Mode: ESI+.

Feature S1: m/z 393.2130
72.081 (59) = C4H10N+; 116.071 (2); 120.081 (22) = C8H10N+; 143.118 (100) = C7H15N2O+; 144.122 (4); 149.023 (9) = C8H5O3+; 150.026 (5); 166.086 (43) = C9H12NO2+; 171.113 (35) = C8H15N2O2+; 177.102 (19) = C10H13N2O+; 223.108 (41) = C11H15N2O3+; 228.134 (5) = C10H18N3O3+; 332.160 (5) = C17H22N3O4+; 393.209 (2) = precursor
ID: Likely formula C19H28N4O5 ([M+H]+, ion C19H29N4O5+). It comes off at 151 s.
Possible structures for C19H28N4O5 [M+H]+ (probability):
  0.21 CC(N)C(=O)NC(C(=O)NCC(=O)NC(Cc1ccccc1)C(=O)O)C(C)C (in silico)
  0.79 not listed

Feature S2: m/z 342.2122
59.050 (13) = C3H7O+; 70.066 (4); 87.044 (13) = C4H7O2+; 89.060 (16) = C4H9O2+; 103.039 (100) = C4H7O3+; 103.075 (6) = C5H11O2+; 105.033 (4) = C7H5O+; 117.055 (12) = C5H9O3+; 133.086 (11) = C6H13O3+; 147.065 (8) = C6H11O4+; 147.102 (2); 161.081 (2); 163.075 (5) = C10H11O2+; 163.096 (3); 191.092 (2); 325.185 (7) = C14H29O8+
ID: Likely formula C14H28O8 ([M+NH4]+, ion C14H32NO8+). It comes off at 158 s.
Possible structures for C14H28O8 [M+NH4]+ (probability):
  0.48 COCCOCCOCCOCCOCCOCC(=O)OC
  0.04 COCCOCCOCCOCCOCCOCCC(=O)O
  0.48 not listed

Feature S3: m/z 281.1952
59.050 (100) = C3H7O+; 86.096 (2); 89.060 (47) = C4H9O2+; 101.060 (6) = C5H9O2+; 103.075 (41) = C5H11O2+; 117.091 (2); 147.101 (14) = C7H15O3+; 161.117 (5) = C8H17O3+
ID: Likely formula C13H28O6 ([M+H]+, ion C13H29O6+). Class: Organooxygen compounds. It comes off at 161 s.

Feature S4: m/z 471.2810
70.065 (71) = C4H8N+; 84.081 (2); 86.096 (19) = C5H12N+; 102.054 (2); 116.071 (4); 129.102 (4); 132.102 (3); 136.076 (3); 184.126 (3); 215.139 (4); 229.155 (100) = C11H21N2O3+; 230.159 (4); 243.133 (4); 354.355 (2)
ID: Ion formula C22H39N4O7+; adduct and structure open. It comes off at 165 s.

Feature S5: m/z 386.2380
59.050 (17) = C3H7O+; 61.896 (4); 70.065 (4); 86.096 (5); 87.044 (5) = C4H7O2+; 88.863 (4); 89.060 (18) = C4H9O2+; 103.039 (100) = C4H7O3+; 117.054 (6) = C5H9O3+; 133.086 (10) = C6H13O3+; 140.068 (5); 147.065 (7) = C6H11O4+; 169.860 (5); 191.087 (5); 274.271 (4)
ID: Likely formula C16H32O9 ([M+NH4]+, ion C16H36NO9+). Class: Carboxylic acids and derivatives. It comes off at 170 s.
Possible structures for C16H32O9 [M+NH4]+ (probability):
  0.50 COCCOCCOCCOCCOCCOCCOCC(=O)OC
  0.08 COCCOCCOCCOCCOCCOCCOCCC(=O)O
  0.42 not listed

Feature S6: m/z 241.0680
83.010 (4); 159.065 (37) = C7H11O4+; 181.047 (100) = C7H10NaO4+; 182.050 (4); 241.068 (85) = precursor
ID: C9H14O6, seen as [M+Na]+; assigned to triacetin, CC(=O)OCC(COC(C)=O)OC(C)=O. It comes off at 171 s.
Possible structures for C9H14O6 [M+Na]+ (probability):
  0.91 triacetin, CC(=O)OCC(COC(C)=O)OC(C)=O
  0.09 not listed

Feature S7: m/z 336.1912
70.065 (7) = C4H8N+; 75.056 (11) = C2H7N2O+; 84.081 (8) = C5H10N+; 86.096 (44) = C5H12N+; 120.081 (35) = C8H10N+; 143.118 (100) = C7H15N2O+; 166.086 (24) = C9H12NO2+; 171.113 (25) = C8H15N2O2+
ID: Likely formula C17H25N3O4 ([M+H]+, ion C17H26N3O4+). It comes off at 174 s.
Possible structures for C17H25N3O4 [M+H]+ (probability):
  0.20 Gly-Leu-Phe, CC(C)CC(NC(=O)CN)C(=O)NC(Cc1ccccc1)C(=O)O
  0.05 Leu-Gly-Phe, CC(C)CC(N)C(=O)NCC(=O)NC(Cc1ccccc1)C(=O)O
  0.04 Val-Ala-Phe, CC(NC(=O)C(N)C(C)C)C(=O)NC(Cc1ccccc1)C(=O)O
  0.71 not listed

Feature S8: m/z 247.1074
122.022 (5); 124.087 (46); 130.065 (26) = C9H8N+ indolylmethyl (quinolinium); 146.060 (35) = C9H8NO+; 159.091 (84) = C10H11N2+ tryptophan immonium; 187.086 (7) = C11H11N2O+; 188.071 (100) = C11H10NO2+ (piece *C(Cc1c[nH]c2ccccc12)C(=O)O); 201.102 (67) = C12H13N2O+; 205.098 (10) = C11H13N2O2+
ID: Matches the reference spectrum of N-Acetyltryptophan. Formula C13H14N2O3, ion [M+H]+, structure CC(O)=NC(Cc1c[nH]c2ccccc12)C(=O)O. It comes off at 175 s.

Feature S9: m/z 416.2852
59.050 (16) = C3H7O+; 72.081 (2); 72.981 (2); 86.096 (4); 87.044 (4) = C4H7O2+; 89.060 (100) = C4H9O2+; 101.060 (3); 103.075 (12) = C5H11O2+; 113.964 (2); 131.071 (3); 133.086 (55) = C6H13O3+; 147.101 (16) = C7H15O3+; 177.112 (13) = C8H17O4+; 191.127 (4); 399.260 (11) = C18H39O9+
ID: Likely formula C18H38O9 ([M+NH4]+, ion C18H42NO9+). Class: Organooxygen compounds. It comes off at 175 s.
Possible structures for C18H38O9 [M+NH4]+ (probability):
  0.13 CC(O)COC(C)COCCOCCOCCOCCOCCOCCO (in silico)
  0.05 COCCOCCOCCOCCOCCOCCOCCOCCCO
  0.05 COCCOCCOCCOCCOCCOCCOCCOCCOC
  0.03 CC(CO)OCC(C)OCCOCCOCCOCCOCCOCCO (in silico)
  0.74 not listed

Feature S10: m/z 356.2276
59.050 (7) = C3H7O+; 70.065 (5); 73.029 (3); 86.097 (4); 87.044 (100) = C4H7O2+; 89.060 (13) = C4H9O2+; 90.977 (3); 101.060 (15) = C5H9O2+; 103.039 (13) = C4H7O3+; 117.054 (12) = C5H9O3+; 129.103 (3); 133.086 (5) = C6H13O3+; 180.068 (3); 339.199 (4)
ID: Ion formula C15H34NO8+; adduct and structure open. It comes off at 176 s.

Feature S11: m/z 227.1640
69.070 (7) = C5H9+; 71.049 (18) = C4H7O+; 84.960 (18); 90.976 (9); 99.044 (7) = C5H7O2+; 100.112 (6); 107.085 (10) = C8H11+; 109.101 (100) = C8H13+; 114.091 (25); 121.101 (9) = C9H13+; 123.081 (39) = C8H11O+; 127.112 (39) = C8H15O+; 133.101 (8) = C10H13+; 146.961 (7); 149.133 (8) = C11H17+; 151.112 (30) = C10H15O+; 162.007 (19); 163.940 (34); 181.950 (17); 186.957 (7); 191.143 (8) = C13H19O+; 209.154 (12) = C13H21O2+
ID: Likely formula C13H22O3 ([M+H]+, ion C13H23O3+). It comes off at 177 s.
Possible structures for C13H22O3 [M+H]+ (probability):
  0.19 6,6-dimethyl-2,5,10-undecanetrione, CC(=O)CCCC(C)(C)C(=O)CCC(C)=O
  0.81 not listed

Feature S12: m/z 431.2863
70.065 (3); 72.081 (100) = C4H10N+; 78.045 (4); 79.946 (3); 84.081 (4); 86.097 (54) = C5H12N+; 132.102 (7) = C6H14NO2+; 159.113 (19) = C7H15N2O2+; 183.113 (7) = C9H15N2O2+; 187.107 (8) = C8H15N2O3+; 201.123 (8) = C9H17N2O3+; 208.838 (4); 231.171 (21) = C11H23N2O3+; 282.181 (6) = C14H24N3O3+; 318.204 (6)
ID: Likely formula C20H38N4O6 ([M+H]+, ion C20H39N4O6+). It comes off at 181 s.

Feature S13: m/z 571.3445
70.065 (58) = C4H8N+; 72.096 (2); 74.060 (36) = C3H8NO+; 84.045 (3); 86.096 (3); 119.081 (36) = C4H11N2O2+; 183.149 (4); 195.076 (20) = C9H11N2O3+; 202.119 (3); 229.155 (92) = C11H21N2O3+; 229.176 (5) = C9H21N6O+; 230.114 (100) = C9H16N3O4+; 230.158 (5); 276.138 (3); 342.240 (17) = C17H32N3O4+; 343.199 (28) = C15H27N4O5+
ID: Likely formula C26H46N6O8 ([M+H]+, ion C26H47N6O8+). It comes off at 182 s.

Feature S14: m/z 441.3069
70.065 (72) = C4H8N+; 72.081 (5) = C4H10N+; 86.096 (13) = C5H12N+; 185.165 (12) = C10H21N2O+; 229.155 (100) = C11H21N2O3+; 230.158 (7)
ID: Likely formula C22H40N4O5 ([M+H]+, ion C22H41N4O5+). It comes off at 182 s.
Possible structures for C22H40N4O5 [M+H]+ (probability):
  0.13 CCC(C)C(N)C(=O)NC(C(=O)N1CCCC1C(=O)NC(C(=O)O)C(C)CC)C(C)C (in silico)
  0.87 not listed

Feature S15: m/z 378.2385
72.081 (34) = C4H10N+; 86.097 (100) = C5H12N+; 120.081 (9) = C8H10N+; 166.086 (6) = C9H12NO2+; 185.165 (70) = C10H21N2O+; 186.168 (3); 213.160 (25) = C11H21N2O2+; 265.154 (5) = C14H21N2O3+
ID: Likely formula C20H31N3O4 ([M+H]+, ion C20H32N3O4+). It comes off at 182 s.
Possible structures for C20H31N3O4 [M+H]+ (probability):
  0.44 Ile-Val-Phe, CCC(C)C(N)C(=O)NC(C(=O)NC(Cc1ccccc1)C(=O)O)C(C)C
  0.04 Leu-Val-Phe, CC(C)CC(N)C(=O)NC(C(=O)NC(Cc1ccccc1)C(=O)O)C(C)C
  0.03 Val-Ile-Phe, CCC(C)C(NC(=O)C(N)C(C)C)C(=O)NC(Cc1ccccc1)C(=O)O
  0.49 not listed

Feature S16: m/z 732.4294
53.903 (5); 57.045 (5) = C2H5N2+; 57.888 (5); 65.054 (6); 70.065 (56) = C4H8N+; 74.977 (5); 84.081 (7) = C5H10N+; 86.096 (49) = C5H12N+; 95.049 (10) = C6H7O+; 143.119 (10) = C7H15N2O+; 155.081 (41) = C7H11N2O2+; 212.103 (100) = C9H14N3O3+; 259.799 (7); 297.192 (84); 325.188 (52) = C15H25N4O4+; 506.260 (77) = C24H36N5O7+; 507.259 (9) = C27H39O9+
ID: Likely formula C36H57N7O9 ([M+H]+, ion C36H58N7O9+). It comes off at 191 s.

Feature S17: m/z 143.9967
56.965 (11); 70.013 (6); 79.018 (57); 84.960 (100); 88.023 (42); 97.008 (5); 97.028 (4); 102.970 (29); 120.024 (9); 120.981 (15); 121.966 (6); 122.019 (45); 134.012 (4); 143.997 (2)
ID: No confident match or formula. It comes off at 191 s.

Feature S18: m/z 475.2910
70.065 (71) = C4H8N+; 72.081 (13) = C4H10N+; 87.044 (6) = C4H7O2+; 89.060 (4); 120.081 (26) = C8H10N+; 133.086 (3); 219.149 (10) = C13H19N2O+; 229.155 (100) = C11H21N2O3+; 230.158 (6); 247.143 (3)
ID: Ion formula C25H39N4O5+; adduct and structure open. It comes off at 202 s.

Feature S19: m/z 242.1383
51.039 (3); 56.050 (23) = C3H6N+; 71.086 (24) = C5H11+; 74.060 (25) = C3H8NO+; 98.060 (5) = C5H8NO+; 99.080 (29) = C6H11O+; 102.055 (100) = C4H8NO2+; 141.091 (62) = C8H13O2+; 159.969 (5); 177.980 (5); 184.134 (4) = C10H18NO2+; 196.133 (4) = C11H18NO2+
ID: Likely formula C12H19NO4 ([M+H]+, ion C12H20NO4+). It comes off at 205 s.
Possible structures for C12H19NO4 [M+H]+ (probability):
  0.27 3-oxo-C8-homoserine lactone, CCCCCC(=O)CC(=O)NC1CCOC1=O
  0.03 CCCCCC(=O)CC(=O)NC1C(=O)OC1C (in silico)
  0.70 not listed

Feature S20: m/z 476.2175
70.065 (5) = C4H8N+; 89.060 (7); 120.081 (65) = C8H10N+; 124.908 (4); 127.008 (4); 136.076 (100) = C8H10NO+; 166.087 (4) = C9H12NO2+; 283.143 (56) = C17H19N2O2+; 313.154 (7) = C18H21N2O3+; 341.096 (4); 382.673 (3)
ID: Likely formula C27H29N3O5 ([M+H]+, ion C27H30N3O5+). It comes off at 207 s.
Possible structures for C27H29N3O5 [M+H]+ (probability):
  0.49 Phe-Tyr-Phe, NC(Cc1ccccc1)C(=O)NC(Cc1ccc(O)cc1)C(=O)NC(Cc1ccccc1)C(=O)O
  0.13 Tyr-Phe-Phe, NC(Cc1ccc(O)cc1)C(=O)NC(Cc1ccccc1)C(=O)NC(Cc1ccccc1)C(=O)O
  0.11 Phe-Phe-Tyr, NC(Cc1ccccc1)C(=O)NC(Cc1ccccc1)C(=O)NC(Cc1ccc(O)cc1)C(=O)O
  0.27 not listed

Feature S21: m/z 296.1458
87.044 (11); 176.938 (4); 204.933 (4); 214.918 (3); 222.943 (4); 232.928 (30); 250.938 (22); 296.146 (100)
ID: No confident match or formula. It comes off at 208 s.

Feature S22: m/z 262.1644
67.055 (5) = C5H7+; 84.960 (8); 90.977 (7); 104.067 (4); 111.044 (33) = C6H7O2+; 132.177 (4); 135.117 (5) = C10H15+; 145.100 (5) = C11H13+; 153.127 (8) = C10H17O+; 163.112 (41) = C11H15O+; 173.096 (7) = C12H13O+; 181.122 (53) = C11H17O2+; 181.975 (4); 191.106 (63) = C12H15O2+; 194.959 (4); 209.117 (16) = C12H17O3+; 227.128 (100) = C12H19O4+
ID: Likely formula C12H20O5 ([M+NH4]+, ion C12H24NO5+). It comes off at 210 s.
Possible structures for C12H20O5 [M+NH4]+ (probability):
  0.30 4-Oxododecanedioic acid, O=C(O)CCCCCCCC(=O)CCC(=O)O
  0.04 6-Oxododecanedioic acid, O=C(O)CCCCCC(=O)CCCCC(=O)O
  0.66 not listed

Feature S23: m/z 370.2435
57.070 (9) = C4H9+; 59.050 (27) = C3H7O+; 82.925 (4); 87.044 (6) = C4H7O2+; 89.060 (57) = C4H9O2+; 101.096 (19) = C6H13O+; 103.039 (100) = C4H7O3+; 103.075 (36) = C5H11O2+; 133.086 (7) = C6H13O3+; 145.122 (44) = C8H17O2+; 147.102 (29) = C7H15O3+; 191.091 (4) = C8H15O5+; 243.971 (5); 297.155 (6) = C12H25O8+; 353.216 (8) = C16H33O8+
ID: Likely formula C16H32O8 ([M+NH4]+, ion C16H36NO8+). It comes off at 225 s.
Possible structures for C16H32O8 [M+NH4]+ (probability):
  0.43 CCCCOCCOCCOCCOCCOCCOCC(=O)O
  0.57 not listed

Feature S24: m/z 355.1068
59.049 (3); 71.957 (4); 87.941 (4); 176.183 (5); 200.081 (6) = C11H10N3O+; 243.088 (21) = C12H11N4O2+; 244.094 (31) = C12H12N4O2+•; 257.103 (20) = C13H13N4O2+; 259.119 (97) = C13H15N4O2+; 305.069 (100) = C13H13N4O3S+; 306.074 (7); 308.902 (16)
ID: Likely formula C14H18N4O5S ([M+H]+, ion C14H19N4O5S+). It comes off at 244 s.

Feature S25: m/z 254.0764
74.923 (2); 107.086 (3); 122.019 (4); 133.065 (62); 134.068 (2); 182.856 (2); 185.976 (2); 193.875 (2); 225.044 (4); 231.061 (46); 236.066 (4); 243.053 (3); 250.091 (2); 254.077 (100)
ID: Not annotated. It comes off at 248 s.

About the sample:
Organism or sample type: Homo sapiens
Mass spectrometer: Q Exactive
Preparation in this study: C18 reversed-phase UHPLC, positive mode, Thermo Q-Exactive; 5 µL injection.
Sample: method: C18 reversed-phase, positive mode, Q Exactive; time: 19:00
Dataset: SEED - - part 1 Jan 2018
